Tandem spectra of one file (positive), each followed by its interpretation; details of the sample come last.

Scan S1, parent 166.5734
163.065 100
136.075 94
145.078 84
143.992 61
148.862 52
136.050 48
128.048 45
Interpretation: Not annotated. RT 2.4 min.

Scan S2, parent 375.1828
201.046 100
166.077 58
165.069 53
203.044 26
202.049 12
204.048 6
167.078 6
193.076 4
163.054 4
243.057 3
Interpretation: Main product ions: 201.046 C13H10Cl+, 165.069 C13H9+. [M+H]+ of Hydroxyzine (C21H27ClN2O2); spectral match. OCCOCCN1CCN(C(c2ccccc2)c2ccc(Cl)cc2)CC1. Belongs to Benzenoids > Benzene and substituted derivatives. RT 3.1 min.

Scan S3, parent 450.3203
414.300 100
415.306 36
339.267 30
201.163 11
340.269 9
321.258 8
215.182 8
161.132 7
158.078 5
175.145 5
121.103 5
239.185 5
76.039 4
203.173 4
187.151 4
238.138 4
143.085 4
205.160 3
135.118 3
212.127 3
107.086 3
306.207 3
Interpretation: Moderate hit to Glycoursodeoxycholic acid, CC(CCC(=O)NCC(=O)O)C1CCC2C3C(O)CC4CC(O)CCC4(C)C3CCC12C; C26H43NO5 as [M+H]+. The formula is firmer than the structure. Could also be glycodeoxycholic acid (CC(CCC(=O)NCC(=O)O)C1CCC2C3CCC4CC(O)CCC4(C)C3CC(O)C12C). Class: Lipids and lipid-like molecules > Steroids and steroid derivatives. RT 3.2 min.

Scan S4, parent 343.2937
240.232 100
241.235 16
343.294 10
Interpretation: Ion formula C19H39N2O3+; adduct and structure open. Class: Carboxylic acids and derivatives. RT 3.5 min.

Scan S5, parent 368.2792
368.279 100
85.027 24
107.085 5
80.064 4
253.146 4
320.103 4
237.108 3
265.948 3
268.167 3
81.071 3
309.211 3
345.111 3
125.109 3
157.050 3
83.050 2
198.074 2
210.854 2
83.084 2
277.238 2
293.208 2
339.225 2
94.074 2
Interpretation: Assigned ions: 198.074 C9H12NO4+, 107.085 C8H11+, 85.027 C4H5O2+, 83.050 C5H7O+. Ion formula C21H38NO4+; adduct and structure open. Class: Fatty Acyls. RT 3.8 min.

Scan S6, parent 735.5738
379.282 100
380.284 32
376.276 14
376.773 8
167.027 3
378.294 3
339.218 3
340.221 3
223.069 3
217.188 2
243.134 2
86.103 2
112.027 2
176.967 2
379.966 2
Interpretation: Ion formula C42H80NaO8+; adduct and structure open. Class: Glycerolipids. RT 6.4 min.

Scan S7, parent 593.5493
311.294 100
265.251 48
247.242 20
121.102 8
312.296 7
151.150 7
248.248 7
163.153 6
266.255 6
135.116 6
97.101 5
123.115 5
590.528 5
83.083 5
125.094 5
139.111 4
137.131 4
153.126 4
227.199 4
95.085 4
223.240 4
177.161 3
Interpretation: Fragment formulas: 311.294 C20H39O2+, 265.251 C18H33O+, 247.242 C18H31+, 135.116 C10H15+, 121.102 C9H13+, 97.101 C7H13+. Ion formula C38H73O4+; adduct and structure open. Class: Fatty Acyls. RT 9.5 min.

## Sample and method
Source: Homo sapiens
MS platform: maXis
Sample: extract: methanol-water (1:1); clinical group: liver cirrhosis; method: reverse phase C18, ESI positive, maXis II; material: feces
Study: twin study
Accession: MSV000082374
